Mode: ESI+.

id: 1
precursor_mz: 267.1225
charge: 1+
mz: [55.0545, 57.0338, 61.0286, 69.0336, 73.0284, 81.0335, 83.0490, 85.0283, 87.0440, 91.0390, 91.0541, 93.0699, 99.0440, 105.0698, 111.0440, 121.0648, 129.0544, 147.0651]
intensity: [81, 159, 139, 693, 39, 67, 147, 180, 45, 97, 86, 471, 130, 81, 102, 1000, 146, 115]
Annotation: Ion formula C14H19O5+; adduct and structure open. RT = 6.2 min.
Possible structures for C14H20O6 [M+H-H2O]+ (probability): Cc1ccc(C2OC(CO)C(O)C(C(O)CO)O2)cc1: 0.06; Cc1ccc(C2OCC(O)C(C(O)C(O)CO)O2)cc1: 0.06; none of these: 0.88
Assigned peaks: 55.0545 = C4H7+; 57.0338 = C3H5O+; 61.0286 = C2H5O2+; 69.0336 = C4H5O+ loss of C10H14O4; 81.0335 = C5H5O+ loss of C9H14O4; 83.0490 = C5H7O+ loss of C9H12O4; 85.0283 = C4H5O2+ loss of C10H14O3; 87.0440 = C4H7O2+ loss of C10H12O3; 91.0390 = C3H7O3+ loss of C11H12O2; 91.0541 = C7H7+ loss of C7H12O5; 93.0699 = C7H9+ loss of C7H10O5; 99.0440 = C5H7O2+ loss of C9H12O3; 105.0698 = C8H9+ loss of C6H10O5; 111.0440 = C6H7O2+ loss of C8H12O3; 121.0648 = C8H9O+ loss of C6H10O4; 129.0544 = C6H9O3+ loss of C8H10O2; 147.0651 = C6H11O4+ loss of C8H8O

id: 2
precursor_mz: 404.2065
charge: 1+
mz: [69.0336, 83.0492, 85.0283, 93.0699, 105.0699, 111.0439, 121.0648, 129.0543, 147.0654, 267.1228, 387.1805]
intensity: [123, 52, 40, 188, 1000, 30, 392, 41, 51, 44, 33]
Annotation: Ion C22H30NO6+, likely [M+NH4]+ of C22H26O6; structure open. RT = 6.2 min.
Possible structures for C22H26O6 [M+NH4]+ (probability): Cc1ccc(C2OC3COC(c4ccc(C)cc4)OC3C(C(O)CO)O2)cc1: 0.47; Cc1ccc(C2OCC(C(O)C(O)C3COC(c4ccc(C)cc4)O3)O2)cc1: 0.09; Cc1ccccc1C1OC2COC(c3ccccc3C)OC2C(C(O)CO)O1: 0.04; Cc1ccc(C2OCC(C3OC(c4ccc(C)cc4)OC3C(O)CO)O2)cc1: 0.03; none of these: 0.37
Assigned peaks: 69.0336 = C4H5O+; 83.0492 = C5H7O+; 85.0283 = C4H5O2+; 93.0699 = C7H9+; 105.0699 = C8H9+; 121.0648 = C8H9O+; 129.0543 = C6H9O3+; 147.0654 = C6H11O4+; 267.1228 = C14H19O5+ loss of C8H11NO

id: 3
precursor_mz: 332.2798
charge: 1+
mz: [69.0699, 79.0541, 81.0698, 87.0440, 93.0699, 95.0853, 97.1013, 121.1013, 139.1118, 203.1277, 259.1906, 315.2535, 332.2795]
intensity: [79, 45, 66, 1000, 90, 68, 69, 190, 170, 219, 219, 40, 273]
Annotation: Ion formula C18H38NO4+; adduct and structure open. Class: Fatty Acyls. RT = 6.2 min.
Assigned peaks: 69.0699 = C5H9+; 79.0541 = C6H7+; 81.0698 = C6H9+; 87.0440 = C4H7O2+; 93.0699 = C7H9+; 95.0853 = C7H11+; 97.1013 = C7H13+; 121.1013 = C9H13+; 139.1118 = C9H15O+ loss of C9H23NO3; 203.1277 = C10H19O4+ loss of C8H19N; 259.1906 = C14H27O4+ loss of C4H11N; 315.2535 = C18H35O4+ loss of NH3; 332.2795 = C18H38NO4+ (precursor)

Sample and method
Species: Homo sapiens
Mass spectrometer: Q Exactive
Sample: clinical group: cystic fibrosis
Project: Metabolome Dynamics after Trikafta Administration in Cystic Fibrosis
